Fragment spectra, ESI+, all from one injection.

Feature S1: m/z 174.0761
128.0704 100 C6H10NO2+
174.0753 47 C7H12NO4+ (precursor)
128.1068 29
156.0651 23 C7H10NO3+
156.1015 14
114.0550 9 C5H8NO2+
110.0601 4 C6H8NO+
Annotation?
Ion formula C7H12NO4+; adduct and structure open. Class: Carboxylic acids and derivatives. It comes off at 1.0 min.

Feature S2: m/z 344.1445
344.1442 100 C14H22N3O7+ (precursor)
280.1285 21 C13H18N3O4+
298.1388 20 C13H20N3O5+
326.1333 8 C14H20N3O6+
222.1231 5 C11H16N3O2+
252.1338 5 C12H18N3O3+
197.0916 3 C9H13N2O3+
215.1025 3 C9H15N2O4+
114.0549 2 C5H8NO2+
243.0962 1
268.1298 1 C12H18N3O4+
212.0662 1 C8H10N3O4+
Identity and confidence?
Formula C14H21N3O7 ([M+H]+), rings plus double bonds: 6. No structure assigned. It comes off at 1.0 min.

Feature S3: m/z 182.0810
182.0807 100 C9H12NO3+ (precursor)
96.0446 44 C5H6NO+
87.0443 34 C4H7O2+
122.0599 32 C7H8NO+
136.0755 26 C8H10NO+
159.0127 11
164.0701 10 C9H10NO2+
113.9636 10
159.9690 9
141.9583 6
164.1068 6
72.9375 5
131.9741 5
164.0332 5
Best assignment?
Ion formula C9H12NO3+; adduct and structure open. It comes off at 1.0 min.

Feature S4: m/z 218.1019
218.1014 100 C9H16NO5+ (precursor)
172.0600 30 C7H10NO4+
172.0963 28 C8H14NO3+
128.0704 9 C6H10NO2+
126.0548 8 C6H8NO2+
200.0911 7 C9H14NO4+
200.0548 7
144.0651 4 C6H10NO3+
158.0808 3 C7H12NO3+
154.0858 2 C8H12NO2+
158.0440 2 C6H8NO4+
86.0603 2 C4H8NO+
182.0809 2 C9H12NO3+
158.1169 2
What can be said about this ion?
Ion C9H16NO5+, likely [M+H]+ of C9H15NO5; structure open. Class: Carboxylic acids and derivatives. It comes off at 1.0 min.
Structure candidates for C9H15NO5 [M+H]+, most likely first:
CCC(C(=O)O)N1CC(O)CC1C(=O)O (0.17)
CC(O)C(C(=O)O)N1CCCC1C(=O)O (in silico) (0.04)
not listed (0.79)

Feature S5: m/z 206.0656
160.0600 100 C6H10NO4+
146.0444 24 C5H8NO4+
142.0496 17 C6H8NO3+
206.0651 15 C7H12NO6+ (precursor)
114.0549 9 C5H8NO2+
What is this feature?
Ion C7H12NO6+, likely [M+H]+ of C7H11NO6; structure open. Class: Carboxylic acids and derivatives. It comes off at 0.9 min.

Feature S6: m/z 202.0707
156.0651 100 C7H10NO3+
184.0600 11 C8H10NO4+
84.0447 10 C4H6NO+
128.0704 5 C6H10NO2+
142.0859 5
202.0703 5 C8H12NO5+ (precursor)
Which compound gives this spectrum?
Ion C8H12NO5+, likely [M+H]+ of C8H11NO5; structure open. Class: Carboxylic acids and derivatives. It comes off at 1.3 min.
Structure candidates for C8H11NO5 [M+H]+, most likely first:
1-(1-carboxyethyl)-5-oxopyrrolidine-2-carboxylic acid, CC(C(=O)O)N1C(=O)CCC1C(=O)O (0.43)
1-(2-carboxyethyl)-5-oxopyrrolidine-2-carboxylic acid, O=C(O)CCN1C(=O)CCC1C(=O)O (0.05)
not listed (0.52)

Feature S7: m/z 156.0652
156.0651 100 C7H10NO3+ (precursor)
138.0546 34 C7H8NO2+
84.0447 14 C4H6NO+
110.0600 5 C6H8NO+
128.0704 4 C6H10NO2+
82.0654 4 C5H8N+
128.0340 2 C5H6NO3+
58.0649 2 C3H8N+
Identity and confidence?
Ion formula C7H10NO3+; adduct and structure open. It comes off at 1.0 min.

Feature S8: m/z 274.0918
130.0497 100 C5H8NO3+
238.0703 90 C11H12NO5+
97.0286 52 C5H5O2+
256.0807 45 C11H14NO6+
226.0702 34 C10H12NO5+
274.0904 33 C11H16NO7+ (precursor)
142.0496 17 C6H8NO3+
192.0649 15 C10H10NO3+
127.0387 6 C6H7O3+
109.0284 6 C6H5O2+
84.0446 5 C4H6NO+
164.0701 4 C9H10NO2+
What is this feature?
Ion formula C11H16NO7+; adduct and structure open. It comes off at 1.0 min.
Structure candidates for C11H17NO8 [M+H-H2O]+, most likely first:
N-Fructosyl pyroglutamate, O=C(O)C1CCC(=O)N1CC1(O)OC(CO)C(O)C1O (0.12)
O=C(O)C1CCC(=O)N1CC1(O)OCC(O)C(O)C1O (0.07)
O=C(CN1C(=O)CCC1C(=O)O)C(O)C(O)C(O)CO (0.04)
not listed (0.77)

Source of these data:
Organism or sample type: Solanum
Acquired on: Q Exactive Plus
Preparation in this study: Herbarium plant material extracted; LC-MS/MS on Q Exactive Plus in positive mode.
Method: positive mode, Q Exactive Plus
Material: herbarium plant specimen
Title: RFA Herbarium Solanum samples 2018
